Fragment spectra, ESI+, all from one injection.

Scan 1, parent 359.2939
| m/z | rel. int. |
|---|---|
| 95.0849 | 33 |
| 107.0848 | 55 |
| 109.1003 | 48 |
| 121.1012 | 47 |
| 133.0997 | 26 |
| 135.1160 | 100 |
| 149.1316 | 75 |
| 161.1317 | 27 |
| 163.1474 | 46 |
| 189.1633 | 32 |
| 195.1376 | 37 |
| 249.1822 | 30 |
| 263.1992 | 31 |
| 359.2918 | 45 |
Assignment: Ion formula C24H39O2+; adduct and structure open. Class: Steroids and steroid derivatives. Estimated probability 1.00. It comes off at 600 s.
Annotated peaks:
  359.2918 precursor
  263.1992 C17H27O2+ loss of C7H12
  249.1822 C16H25O2+ loss of C8H14
  195.1376 C12H19O2+ loss of C12H20
  189.1633 C14H21+ loss of C10H18O2
  163.1474 C12H19+ loss of C12H20O2
  161.1317 C12H17+ loss of C12H22O2
  149.1316 C11H17+
  135.1160 C10H15+
  133.0997 C10H13+
  121.1012 C9H13+
  109.1003 C8H13+
  107.0848 C8H11+
  95.0849 C7H11+

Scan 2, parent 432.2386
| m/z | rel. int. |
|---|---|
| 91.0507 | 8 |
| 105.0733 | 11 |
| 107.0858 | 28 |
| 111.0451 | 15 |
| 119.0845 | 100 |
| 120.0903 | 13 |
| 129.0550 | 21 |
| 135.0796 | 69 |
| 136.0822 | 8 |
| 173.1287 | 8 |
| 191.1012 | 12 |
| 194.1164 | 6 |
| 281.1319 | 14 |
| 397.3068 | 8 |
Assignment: Ion formula C24H34NO6+; adduct and structure open. Estimated probability 0.94. It comes off at 486 s.
Annotated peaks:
  194.1164 C11H16NO2+
  135.0796 C9H11O+
  129.0550 C6H9O3+
  119.0845 C9H11+
  111.0451 C6H7O2+
  107.0858 C8H11+

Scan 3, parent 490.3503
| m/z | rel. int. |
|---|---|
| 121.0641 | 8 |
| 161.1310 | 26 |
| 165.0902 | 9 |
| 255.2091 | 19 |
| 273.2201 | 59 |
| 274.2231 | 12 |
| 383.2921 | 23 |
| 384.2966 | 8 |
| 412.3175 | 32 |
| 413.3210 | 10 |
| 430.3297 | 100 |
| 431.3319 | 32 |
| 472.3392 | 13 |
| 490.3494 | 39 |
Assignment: Likely formula C29H47NO5 ([M+H]+, ion C29H48NO5+). Class: Steroids and steroid derivatives. Estimated probability 0.94. It comes off at 371 s.
Chance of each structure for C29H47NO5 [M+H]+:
  CC(=O)OC1CC(CO)CNC12OC1CC3C4CCC5CC(O)CCC5(C)C4CCC3(C)C1C2C (in silico), p=0.15
  CC(=O)OC1CCC2(C)C(CCC3C2CCC2(C)C3CC3OC4(NCC(CO)CC4O)C(C)C32)C1 (in silico), p=0.03
  something else, p=0.82
Annotated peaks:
  490.3494 precursor
  472.3392 C29H46NO4+ loss of H2O
  430.3297 C27H44NO3+ loss of C2H4O2
  412.3175 C27H42NO2+ loss of C2H6O3
  383.2921 C26H39O2+ loss of C3H9NO3
  273.2201 C19H29O+
  255.2091 C19H27+
  165.0902 C10H13O2+
  161.1310 C12H17+
  121.0641 C8H9O+

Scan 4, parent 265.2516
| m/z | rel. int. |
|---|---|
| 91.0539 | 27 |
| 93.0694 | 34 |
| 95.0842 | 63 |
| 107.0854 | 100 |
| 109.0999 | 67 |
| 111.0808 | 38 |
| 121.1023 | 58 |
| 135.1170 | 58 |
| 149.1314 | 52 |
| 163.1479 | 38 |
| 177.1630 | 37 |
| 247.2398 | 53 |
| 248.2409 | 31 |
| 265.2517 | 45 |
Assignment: Best ion formula, uncertain: C18H33O+. Estimated probability 0.80. It comes off at 620 s.
Annotated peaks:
  265.2517 precursor
  247.2398 C18H31+ loss of H2O
  177.1630 C13H21+ loss of C5H12O
  163.1479 C12H19+ loss of C6H14O
  149.1314 C11H17+ loss of C7H16O
  135.1170 C10H15+ loss of C8H18O
  121.1023 C9H13+ loss of C9H20O
  111.0808 C7H11O+ loss of C11H22
  109.0999 C8H13+ loss of C10H20O
  107.0854 C8H11+ loss of C10H22O
  95.0842 C7H11+ loss of C11H22O
  93.0694 C7H9+ loss of C11H24O
  91.0539 C7H7+ loss of C11H26O

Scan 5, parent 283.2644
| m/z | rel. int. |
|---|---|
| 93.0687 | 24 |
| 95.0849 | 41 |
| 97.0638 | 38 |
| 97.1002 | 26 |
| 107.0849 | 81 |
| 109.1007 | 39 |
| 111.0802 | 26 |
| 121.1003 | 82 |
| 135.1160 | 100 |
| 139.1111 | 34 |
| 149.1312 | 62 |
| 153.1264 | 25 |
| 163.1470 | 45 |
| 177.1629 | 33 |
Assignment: Ion formula C18H35O2+; adduct and structure open. This ion alone may not settle the call. Estimated probability 0.98. It comes off at 620 s.
Annotated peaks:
  153.1264 C10H17O+ loss of C8H18O
  149.1312 C11H17+ loss of C7H18O2
  139.1111 C9H15O+ loss of C9H20O
  135.1160 C10H15+ loss of C8H20O2
  121.1003 C9H13+ loss of C9H22O2
  111.0802 C7H11O+ loss of C11H24O
  109.1007 C8H13+ loss of C10H22O2
  107.0849 C8H11+ loss of C10H24O2
  97.1002 C7H13+ loss of C11H22O2
  97.0638 C6H9O+ loss of C12H26O
  95.0849 C7H11+ loss of C11H24O2
  93.0687 C7H9+ loss of C11H26O2

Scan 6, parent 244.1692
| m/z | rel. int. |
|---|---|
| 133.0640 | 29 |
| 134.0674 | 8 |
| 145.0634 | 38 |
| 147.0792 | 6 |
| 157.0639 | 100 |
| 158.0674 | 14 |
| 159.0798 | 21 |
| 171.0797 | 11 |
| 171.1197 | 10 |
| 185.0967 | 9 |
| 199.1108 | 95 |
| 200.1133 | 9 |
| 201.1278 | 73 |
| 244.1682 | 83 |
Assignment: Ion formula C16H22NO+; adduct and structure open. Class: Morphinans. Estimated probability 1.00. It comes off at 214 s.
Annotated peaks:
  244.1682 precursor
  201.1278 C14H17O+ loss of C2H5N
  199.1108 C14H15O+ loss of C2H7N
  185.0967 C13H13O+ loss of C3H9N
  171.0797 C12H11O+ loss of C4H11N
  159.0798 C11H11O+ loss of C5H11N
  157.0639 C11H9O+ loss of C5H13N
  147.0792 C10H11O+ loss of C6H11N
  145.0634 C10H9O+ loss of C6H13N
  133.0640 C9H9O+ loss of C7H13N

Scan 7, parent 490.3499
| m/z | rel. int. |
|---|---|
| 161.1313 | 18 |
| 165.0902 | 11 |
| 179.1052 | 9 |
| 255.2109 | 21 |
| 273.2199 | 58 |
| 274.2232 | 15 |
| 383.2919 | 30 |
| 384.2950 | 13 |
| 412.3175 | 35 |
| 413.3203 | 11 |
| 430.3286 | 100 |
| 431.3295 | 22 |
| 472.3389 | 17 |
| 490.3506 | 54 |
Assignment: Likely formula C29H47NO5 ([M+H]+, ion C29H48NO5+). Class: Steroids and steroid derivatives. Estimated probability 0.91. It comes off at 370 s.
Chance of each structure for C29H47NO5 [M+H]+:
  CC(=O)OC1CC(CO)CNC12OC1CC3C4CCC5CC(O)CCC5(C)C4CCC3(C)C1C2C (in silico), p=0.15
  CC(=O)OC1CCC2(C)C(CCC3C2CCC2(C)C3CC3OC4(NCC(CO)CC4O)C(C)C32)C1 (in silico), p=0.03
  something else, p=0.82
Annotated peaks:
  490.3506 precursor
  472.3389 C29H46NO4+ loss of H2O
  430.3286 C27H44NO3+ loss of C2H4O2
  412.3175 C27H42NO2+ loss of C2H6O3
  383.2919 C26H39O2+ loss of C3H9NO3
  273.2199 C19H29O+
  255.2109 C19H27+
  179.1052 C11H15O2+
  165.0902 C10H13O2+
  161.1313 C12H17+

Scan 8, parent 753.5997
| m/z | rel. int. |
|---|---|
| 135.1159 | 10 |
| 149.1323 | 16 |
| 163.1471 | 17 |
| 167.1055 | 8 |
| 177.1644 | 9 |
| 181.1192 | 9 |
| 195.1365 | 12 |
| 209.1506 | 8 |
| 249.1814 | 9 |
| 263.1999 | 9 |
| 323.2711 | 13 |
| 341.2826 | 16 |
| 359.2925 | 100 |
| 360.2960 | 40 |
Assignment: Ion formula C48H81O6+; adduct and structure open. Class: Steroids and steroid derivatives. Estimated probability 1.00. It comes off at 601 s.
Annotated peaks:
  359.2925 C24H39O2+
  341.2826 C24H37O+
  323.2711 C24H35+
  263.1999 C17H27O2+
  249.1814 C16H25O2+
  209.1506 C13H21O2+
  195.1365 C12H19O2+
  177.1644 C13H21+
  167.1055 C10H15O2+
  163.1471 C12H19+
  149.1323 C11H17+
  135.1159 C10H15+

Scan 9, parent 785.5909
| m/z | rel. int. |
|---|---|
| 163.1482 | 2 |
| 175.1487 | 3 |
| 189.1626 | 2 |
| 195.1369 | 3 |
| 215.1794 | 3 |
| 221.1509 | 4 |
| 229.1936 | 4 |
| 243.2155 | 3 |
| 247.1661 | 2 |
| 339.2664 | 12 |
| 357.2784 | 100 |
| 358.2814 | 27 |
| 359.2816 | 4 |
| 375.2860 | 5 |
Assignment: Ion formula C48H81O8+; adduct and structure open. Class: Steroids and steroid derivatives. Estimated probability 1.00. It comes off at 503 s.
Chance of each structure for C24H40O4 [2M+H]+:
  ChenoDeoxyCholic acid, CC(CCC(=O)O)C1CCC2C3C(O)CC4CC(O)CCC4(C)C3CCC12C, p=0.30
  Hyodeoxycholic acid, CC(CCC(=O)O)C1CCC2C3CC(O)C4CC(O)CCC4(C)C3CCC12C, p=0.06
  something else, p=0.64
Annotated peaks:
  375.2860 C24H39O3+
  357.2784 C24H37O2+
  339.2664 C24H35O+

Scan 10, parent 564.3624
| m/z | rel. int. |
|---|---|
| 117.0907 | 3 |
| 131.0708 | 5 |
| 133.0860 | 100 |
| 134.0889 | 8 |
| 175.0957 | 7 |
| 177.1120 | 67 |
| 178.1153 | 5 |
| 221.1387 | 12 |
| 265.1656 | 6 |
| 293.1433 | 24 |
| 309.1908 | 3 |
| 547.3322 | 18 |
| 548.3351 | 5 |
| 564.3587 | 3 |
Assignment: Ion formula C24H54NO13+; adduct and structure open. Estimated probability 0.93. It comes off at 238 s.
Annotated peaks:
  564.3587 precursor
  547.3322 C24H51O13+ loss of NH3
  265.1656 C12H25O6+
  221.1387 C10H21O5+
  177.1120 C8H17O4+
  175.0957 C8H15O4+
  133.0860 C6H13O3+
  131.0708 C6H11O3+

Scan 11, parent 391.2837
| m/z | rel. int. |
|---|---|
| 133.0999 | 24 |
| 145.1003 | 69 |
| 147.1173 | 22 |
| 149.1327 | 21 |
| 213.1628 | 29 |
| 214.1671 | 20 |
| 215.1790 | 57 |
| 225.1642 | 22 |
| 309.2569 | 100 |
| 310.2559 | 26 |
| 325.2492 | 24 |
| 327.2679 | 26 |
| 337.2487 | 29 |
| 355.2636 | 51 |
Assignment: [M+H]+ of C24H38O4. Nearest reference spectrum 12-Ketolithocholic acid, C1(C(C)CCC(=O)O)CCC2C3CCC4CC(O)CCC4(C)C3CC(=O)C12C; the fit is partial, so an isomer is as likely. It comes off at 469 s.
Annotated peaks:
  355.2636 C24H35O2+ loss of 2 H2O
  337.2487 C24H33O+ loss of 3 H2O
  327.2679 C23H35O+ loss of CH2O2 + H2O
  309.2569 C23H33+ loss of CH6O4
  215.1790 C16H23+ loss of C8H16O4
  213.1628 C16H21+ loss of C8H18O4
  149.1327 C11H17+
  147.1173 C11H15+
  145.1003 C11H13+
  133.0999 C10H13+

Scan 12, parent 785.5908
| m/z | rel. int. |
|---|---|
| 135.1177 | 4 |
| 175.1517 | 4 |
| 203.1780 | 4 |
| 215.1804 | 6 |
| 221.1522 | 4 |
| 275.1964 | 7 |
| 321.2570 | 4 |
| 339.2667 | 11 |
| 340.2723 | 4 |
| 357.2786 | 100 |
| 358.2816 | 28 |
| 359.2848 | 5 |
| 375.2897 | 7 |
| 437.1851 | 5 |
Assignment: Ion formula C48H81O8+; adduct and structure open. Estimated probability 0.99. It comes off at 505 s.
Chance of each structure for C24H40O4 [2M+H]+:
  Deoxycholic acid, CC(CCC(=O)O)C1CCC2C3CCC4CC(O)CCC4(C)C3CC(O)C12C, p=0.30
  something else, p=0.70
Annotated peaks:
  375.2897 C24H39O3+
  357.2786 C24H37O2+
  339.2667 C24H35O+
  321.2570 C24H33+
  275.1964 C18H27O2+
  221.1522 C14H21O2+
  215.1804 C16H23+
  135.1177 C10H15+

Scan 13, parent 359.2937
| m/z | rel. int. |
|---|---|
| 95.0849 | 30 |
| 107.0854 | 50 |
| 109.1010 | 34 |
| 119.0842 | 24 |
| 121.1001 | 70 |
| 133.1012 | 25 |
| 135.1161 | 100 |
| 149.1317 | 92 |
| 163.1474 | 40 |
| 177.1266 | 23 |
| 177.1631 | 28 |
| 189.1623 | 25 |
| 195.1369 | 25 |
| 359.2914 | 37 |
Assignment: Ion formula C24H39O2+; adduct and structure open. Class: Steroids and steroid derivatives. Estimated probability 1.00. It comes off at 601 s.
Annotated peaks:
  359.2914 precursor
  195.1369 C12H19O2+ loss of C12H20
  189.1623 C14H21+ loss of C10H18O2
  177.1631 C13H21+ loss of C11H18O2
  177.1266 C12H17O+ loss of C12H22O
  163.1474 C12H19+ loss of C12H20O2
  149.1317 C11H17+
  135.1161 C10H15+
  133.1012 C10H13+
  121.1001 C9H13+
  119.0842 C9H11+
  109.1010 C8H13+
  107.0854 C8H11+
  95.0849 C7H11+

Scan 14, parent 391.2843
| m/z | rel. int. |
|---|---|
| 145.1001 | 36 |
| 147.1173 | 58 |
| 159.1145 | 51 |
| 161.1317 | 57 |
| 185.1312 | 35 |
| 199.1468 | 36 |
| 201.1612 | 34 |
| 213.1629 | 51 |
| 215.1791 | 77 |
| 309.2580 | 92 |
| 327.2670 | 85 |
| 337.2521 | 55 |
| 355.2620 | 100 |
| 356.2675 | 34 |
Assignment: Neutral formula C24H38O4 ([M+H]+); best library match 12-Ketolithocholic acid, SMILES CC(CCC(=O)O)C1CCC2C3CCC4CC(O)CCC4(C)C3CC(=O)C12C. A positional isomer or stereoisomer could give the same spectrum. Class: Lipids and lipid-like molecules > Steroids and steroid derivatives. It comes off at 453 s.
Annotated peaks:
  355.2620 C24H35O2+ loss of 2 H2O
  337.2521 C24H33O+ loss of 3 H2O
  327.2670 C23H35O+ loss of CH2O2 + H2O
  309.2580 C23H33+ loss of CH6O4
  215.1791 C16H23+ loss of C8H16O4
  213.1629 C16H21+ loss of C8H18O4
  201.1612 C15H21+ loss of C9H18O4
  199.1468 C15H19+ loss of C9H20O4
  185.1312 C14H17+
  161.1317 C12H17+
  159.1145 C12H15+
  147.1173 C11H15+
  145.1001 C11H13+

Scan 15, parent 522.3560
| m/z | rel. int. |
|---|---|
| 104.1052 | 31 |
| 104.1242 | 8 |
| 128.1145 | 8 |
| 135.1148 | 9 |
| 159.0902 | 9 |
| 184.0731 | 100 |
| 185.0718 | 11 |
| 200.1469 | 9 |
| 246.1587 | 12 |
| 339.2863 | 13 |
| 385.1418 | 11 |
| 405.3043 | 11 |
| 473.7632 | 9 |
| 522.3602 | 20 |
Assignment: LPC 18:1, C26H52NO7P, [M+H]+; lysophosphatidylcholine by its class-specific fragments. It comes off at 567 s.
Annotated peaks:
  339.2863 C21H39O3+ loss of C5H14NO4P
  135.1148 C10H15+
  104.1052 C5H14NO+

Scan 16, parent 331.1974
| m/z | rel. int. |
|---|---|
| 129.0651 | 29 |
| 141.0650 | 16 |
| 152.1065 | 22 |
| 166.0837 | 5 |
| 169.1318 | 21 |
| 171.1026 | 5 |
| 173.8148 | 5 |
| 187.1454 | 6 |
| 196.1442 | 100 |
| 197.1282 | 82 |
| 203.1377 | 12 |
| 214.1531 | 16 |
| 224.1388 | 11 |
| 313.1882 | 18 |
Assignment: Likely formula C14H26N4O5 ([M+H]+, ion C14H27N4O5+). Estimated probability 0.92. It comes off at 37 s.
Chance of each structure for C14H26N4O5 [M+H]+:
  Gln-Leu-Ala, CC(C)CC(NC(=O)C(N)CCC(N)=O)C(=O)NC(C)C(=O)O, p=0.45
  Gln-Ile-Ala, CCC(C)C(NC(=O)C(N)CCC(N)=O)C(=O)NC(C)C(=O)O, p=0.11
  something else, p=0.44
Annotated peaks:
  313.1882 C14H25N4O4+ loss of H2O
  224.1388 C11H18N3O2+ loss of C3H9NO3
  214.1531 C10H20N3O2+ loss of C4H7NO3
  203.1377 C9H19N2O3+ loss of C5H8N2O2
  197.1282 C10H17N2O2+ loss of C4H10N2O3
  196.1442 C10H18N3O+ loss of C4H9NO4
  187.1454 C9H19N2O2+ loss of C5H8N2O3
  171.1026 C9H15O3+ loss of C5H12N4O2
  169.1318 C9H17N2O+ loss of C5H10N2O4
  152.1065 C9H14NO+ loss of C5H13N3O4
  141.0650 C6H9N2O2+ loss of C8H18N2O3
  129.0651 C5H9N2O2+

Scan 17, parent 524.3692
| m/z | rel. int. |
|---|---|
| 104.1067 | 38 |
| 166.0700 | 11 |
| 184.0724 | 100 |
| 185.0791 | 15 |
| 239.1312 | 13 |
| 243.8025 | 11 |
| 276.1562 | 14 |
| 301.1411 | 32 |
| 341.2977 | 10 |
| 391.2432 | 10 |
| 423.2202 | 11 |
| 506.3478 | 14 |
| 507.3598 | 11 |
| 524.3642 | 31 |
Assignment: LPC 18:0, C26H54NO7P, [M+H]+; lysophosphatidylcholine by its class-specific fragments. It comes off at 610 s.
Annotated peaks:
  524.3642 precursor
  301.1411 C11H26O7P+
  185.0791 C9H13O4+
  184.0724 C5H15NO4P+
  104.1067 C5H14NO+

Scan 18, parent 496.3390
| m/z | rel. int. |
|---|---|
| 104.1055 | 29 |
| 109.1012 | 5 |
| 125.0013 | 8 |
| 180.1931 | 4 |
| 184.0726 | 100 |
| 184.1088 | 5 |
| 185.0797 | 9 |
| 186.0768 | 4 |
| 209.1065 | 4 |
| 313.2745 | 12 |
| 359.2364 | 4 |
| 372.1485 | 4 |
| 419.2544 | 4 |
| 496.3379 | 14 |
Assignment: Level 3: LPC 16:0 | C24H50NO7P | [M+H]+. The spectrum gives chain length, not branching or attachment site. It comes off at 551 s.
Annotated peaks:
  496.3379 precursor
  419.2544 C21H40O6P+ loss of C3H11NO
  313.2745 C19H37O3+ loss of C5H14NO4P
  185.0797 C9H13O4+
  184.1088 C6H19NO3P+
  184.0726 C5H15NO4P+
  109.1012 C8H13+
  104.1055 C5H14NO+

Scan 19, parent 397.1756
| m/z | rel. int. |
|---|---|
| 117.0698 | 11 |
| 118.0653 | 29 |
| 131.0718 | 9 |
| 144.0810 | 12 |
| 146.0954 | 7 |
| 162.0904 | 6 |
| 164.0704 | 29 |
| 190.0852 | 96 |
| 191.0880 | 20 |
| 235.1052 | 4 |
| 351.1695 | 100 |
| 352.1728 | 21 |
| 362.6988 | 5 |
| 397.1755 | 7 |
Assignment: Tentative: Benazeprilat (C22H24N2O5, [M+H]+), O=C(O)CN1C(=O)C(NC(CCc2ccccc2)C(=O)O)CCc2ccccc21, or a close isomer. It comes off at 263 s.
Annotated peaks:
  397.1755 precursor
  351.1695 C21H23N2O3+ loss of CH2O2
  235.1052 C12H15N2O3+ loss of C10H10O2
  190.0852 C11H12NO2+
  164.0704 C9H10NO2+
  162.0904 C10H12NO+
  146.0954 C10H12N+
  144.0810 C10H10N+
  118.0653 C8H8N+
  117.0698 C9H9+

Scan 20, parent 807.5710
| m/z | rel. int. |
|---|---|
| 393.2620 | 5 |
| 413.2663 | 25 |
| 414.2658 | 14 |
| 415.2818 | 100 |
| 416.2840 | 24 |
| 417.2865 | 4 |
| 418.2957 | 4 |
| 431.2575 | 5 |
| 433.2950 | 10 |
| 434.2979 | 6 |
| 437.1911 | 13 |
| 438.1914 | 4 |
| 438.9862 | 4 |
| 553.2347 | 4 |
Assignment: Best ion formula, uncertain: C48H80NaO8+. Estimated probability 0.80. It comes off at 505 s.

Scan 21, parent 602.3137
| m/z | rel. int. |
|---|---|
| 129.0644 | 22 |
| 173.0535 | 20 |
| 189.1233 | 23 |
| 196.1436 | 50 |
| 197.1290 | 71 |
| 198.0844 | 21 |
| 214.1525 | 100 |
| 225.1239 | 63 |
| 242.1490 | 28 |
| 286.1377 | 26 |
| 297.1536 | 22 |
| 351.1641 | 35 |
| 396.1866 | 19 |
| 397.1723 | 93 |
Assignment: Likely formula C25H43N7O10 ([M+H]+, ion C25H44N7O10+). Class: Carboxylic acids and derivatives. Estimated probability 0.96. It comes off at 181 s.
Annotated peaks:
  242.1490 C11H20N3O3+
  225.1239 C11H17N2O3+
  197.1290 C10H17N2O2+
  196.1436 C10H18N3O+
  189.1233 C8H17N2O3+
  129.0644 C5H9N2O2+

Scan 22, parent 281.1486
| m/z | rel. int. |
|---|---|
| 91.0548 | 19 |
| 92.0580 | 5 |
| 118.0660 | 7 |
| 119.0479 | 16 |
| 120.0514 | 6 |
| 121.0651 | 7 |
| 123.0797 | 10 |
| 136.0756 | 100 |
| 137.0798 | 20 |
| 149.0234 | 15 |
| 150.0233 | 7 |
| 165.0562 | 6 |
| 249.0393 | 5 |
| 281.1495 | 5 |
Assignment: Likely formula C14H20N2O4 ([M+H]+, ion C14H21N2O4+). Class: Carboxylic acids and derivatives. Estimated probability 0.99. It comes off at 44 s.
Chance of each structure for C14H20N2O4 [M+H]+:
  Tyrosyl-Valine, CC(C)C(NC(=O)C(N)Cc1ccc(O)cc1)C(=O)O, p=0.30
  CCCC(NC(=O)C(N)Cc1ccc(O)cc1)C(=O)O (in silico), p=0.05
  something else, p=0.65
Annotated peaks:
  281.1495 precursor
  149.0234 C8H5O3+ loss of C6H16N2O
  136.0756 C8H10NO+ loss of C6H11NO3
  123.0797 C8H11O+ loss of C6H10N2O3
  121.0651 C8H9O+ loss of C6H12N2O3
  119.0479 C8H7O+ loss of C6H14N2O3
  118.0660 C8H8N+ loss of C6H13NO4
  91.0548 C7H7+ loss of C7H14N2O4

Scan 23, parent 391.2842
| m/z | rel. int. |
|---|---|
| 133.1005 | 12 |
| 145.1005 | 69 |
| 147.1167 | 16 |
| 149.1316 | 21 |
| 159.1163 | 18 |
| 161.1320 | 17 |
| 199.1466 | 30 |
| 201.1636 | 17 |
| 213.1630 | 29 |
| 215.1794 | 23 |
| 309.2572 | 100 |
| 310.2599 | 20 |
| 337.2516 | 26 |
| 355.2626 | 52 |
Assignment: Level 2: 12-Ketolithocholic acid | C24H38O4 | [M+H]+ | CC(CCC(=O)O)C1CCC2C3CCC4CC(O)CCC4(C)C3CC(=O)C12C A positional isomer or stereoisomer could give the same spectrum. It comes off at 473 s.
Annotated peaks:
  355.2626 C24H35O2+ loss of 2 H2O
  337.2516 C24H33O+ loss of 3 H2O
  309.2572 C23H33+ loss of CH6O4
  215.1794 C16H23+ loss of C8H16O4
  213.1630 C16H21+ loss of C8H18O4
  201.1636 C15H21+ loss of C9H18O4
  199.1466 C15H19+ loss of C9H20O4
  161.1320 C12H17+
  159.1163 C12H15+
  149.1316 C11H17+
  147.1167 C11H15+
  145.1005 C11H13+
  133.1005 C10H13+

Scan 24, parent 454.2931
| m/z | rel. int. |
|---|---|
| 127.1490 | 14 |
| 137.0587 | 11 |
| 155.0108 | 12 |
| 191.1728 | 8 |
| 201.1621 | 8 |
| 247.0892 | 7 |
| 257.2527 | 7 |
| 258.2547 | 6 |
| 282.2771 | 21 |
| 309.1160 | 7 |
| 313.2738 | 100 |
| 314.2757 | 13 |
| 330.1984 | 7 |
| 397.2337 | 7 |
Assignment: lysophosphatidylethanolamine; LPE 16:0; C21H44NO7P; [M+H]+. It comes off at 547 s.
Annotated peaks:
  397.2337 C18H38O7P+ loss of C3H7N
  313.2738 C19H37O3+ loss of C2H8NO4P
  282.2771 C18H36NO+ loss of C3H9O6P
  201.1621 C15H21+
  137.0587 C8H9O2+
  127.1490 C9H19+

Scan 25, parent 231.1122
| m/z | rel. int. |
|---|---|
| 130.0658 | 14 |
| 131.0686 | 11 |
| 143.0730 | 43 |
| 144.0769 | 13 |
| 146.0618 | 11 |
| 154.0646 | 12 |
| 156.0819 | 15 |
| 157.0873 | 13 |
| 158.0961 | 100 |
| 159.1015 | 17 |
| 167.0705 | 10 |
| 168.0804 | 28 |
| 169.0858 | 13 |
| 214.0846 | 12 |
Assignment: Formula C13H14N2O2, ion [M+H]+. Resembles Tetrahydroharman-3-carboxylic acid (CC1NC(C(=O)O)Cc2c1[nH]c1ccccc21) but not peak for peak; possibly an isomer. Belongs to Alkaloids and derivatives > Harmala alkaloids. It comes off at 168 s.
Annotated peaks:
  214.0846 C13H12NO2+ loss of NH3
  168.0804 C12H10N+ loss of CH5NO2
  158.0961 C11H12N+ loss of C2H3NO2
  156.0819 C11H10N+ loss of C2H5NO2
  154.0646 C11H8N+ loss of C2H7NO2
  130.0658 C9H8N+ loss of C4H7NO2

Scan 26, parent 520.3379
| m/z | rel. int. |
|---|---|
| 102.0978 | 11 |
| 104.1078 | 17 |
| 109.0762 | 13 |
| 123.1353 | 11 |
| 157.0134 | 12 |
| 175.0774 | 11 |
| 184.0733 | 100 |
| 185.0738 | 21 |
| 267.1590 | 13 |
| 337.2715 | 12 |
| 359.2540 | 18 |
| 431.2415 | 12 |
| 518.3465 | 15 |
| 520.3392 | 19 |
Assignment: LPC 18:2, C26H50NO7P, [M+H]+; lysophosphatidylcholine by its class-specific fragments. The chain is known only by its carbons and double bonds. It comes off at 532 s.
Annotated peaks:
  520.3392 precursor
  359.2540 C23H35O3+ loss of C3H16NO4P
  337.2715 C21H37O3+ loss of C5H14NO4P
  267.1590 C15H23O4+
  104.1078 C5H14NO+

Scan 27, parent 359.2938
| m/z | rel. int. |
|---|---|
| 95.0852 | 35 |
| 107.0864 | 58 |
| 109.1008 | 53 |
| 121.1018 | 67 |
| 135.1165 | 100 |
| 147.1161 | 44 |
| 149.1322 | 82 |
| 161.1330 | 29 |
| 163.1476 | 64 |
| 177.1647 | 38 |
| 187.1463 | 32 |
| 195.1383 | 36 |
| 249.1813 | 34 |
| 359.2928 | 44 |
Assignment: Ion formula C24H39O2+; adduct and structure open. Class: Steroids and steroid derivatives. Estimated probability 1.00. It comes off at 588 s.
Annotated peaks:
  359.2928 precursor
  249.1813 C16H25O2+ loss of C8H14
  195.1383 C12H19O2+ loss of C12H20
  187.1463 C14H19+ loss of C10H20O2
  177.1647 C13H21+ loss of C11H18O2
  163.1476 C12H19+ loss of C12H20O2
  161.1330 C12H17+ loss of C12H22O2
  149.1322 C11H17+
  147.1161 C11H15+
  135.1165 C10H15+
  121.1018 C9H13+
  109.1008 C8H13+
  107.0864 C8H11+
  95.0852 C7H11+

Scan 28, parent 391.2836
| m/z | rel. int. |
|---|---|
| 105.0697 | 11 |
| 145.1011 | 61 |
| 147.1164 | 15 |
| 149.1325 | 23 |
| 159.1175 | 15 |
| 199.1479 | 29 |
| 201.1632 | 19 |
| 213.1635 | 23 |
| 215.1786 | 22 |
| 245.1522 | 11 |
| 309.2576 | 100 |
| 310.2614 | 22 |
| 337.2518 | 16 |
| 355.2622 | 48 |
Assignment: Putatively 12-Ketolithocholic acid (C24H38O4, [M+H]+): O=C1CC2C(CCC3CC(O)CCC32C)C2CCC(C(C)CCC(=O)O)C12C A positional isomer or stereoisomer could give the same spectrum. (Lipids and lipid-like molecules / Steroids and steroid derivatives). It comes off at 471 s.
Annotated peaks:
  355.2622 C24H35O2+ loss of 2 H2O
  337.2518 C24H33O+ loss of 3 H2O
  309.2576 C23H33+ loss of CH6O4
  245.1522 C16H21O2+ loss of C8H18O2
  215.1786 C16H23+ loss of C8H16O4
  213.1635 C16H21+ loss of C8H18O4
  201.1632 C15H21+ loss of C9H18O4
  199.1479 C15H19+ loss of C9H20O4
  159.1175 C12H15+
  149.1325 C11H17+
  147.1164 C11H15+
  145.1011 C11H13+
  105.0697 C8H9+

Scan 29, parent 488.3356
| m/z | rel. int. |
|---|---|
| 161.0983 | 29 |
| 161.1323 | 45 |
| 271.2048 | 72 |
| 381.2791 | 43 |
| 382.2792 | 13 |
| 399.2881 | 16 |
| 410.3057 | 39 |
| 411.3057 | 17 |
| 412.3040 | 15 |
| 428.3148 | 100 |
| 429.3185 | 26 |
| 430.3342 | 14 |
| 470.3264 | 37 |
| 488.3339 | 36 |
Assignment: Likely formula C29H45NO5 ([M+H]+, ion C29H46NO5+). Class: Steroids and steroid derivatives. Estimated probability 0.91. It comes off at 391 s.
Annotated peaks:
  488.3339 precursor
  470.3264 C29H44NO4+ loss of H2O
  430.3342 C27H44NO3+ loss of C2H2O2
  428.3148 C27H42NO3+ loss of C2H4O2
  412.3040 C23H42NO5+ loss of C6H4
  411.3057 C24H43O5+ loss of C5H3N
  410.3057 C27H40NO2+ loss of C2H6O3
  399.2881 C26H39O3+ loss of C3H7NO2
  381.2791 C26H37O2+ loss of C3H9NO3
  271.2048 C19H27O+
  161.1323 C12H17+

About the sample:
Source: Homo sapiens
Acquired on: maXis
Study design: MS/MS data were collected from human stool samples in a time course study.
Material: stool
Method: maXis instrument, MS/MS
Title: Human Stool Study from Human Stool
Repository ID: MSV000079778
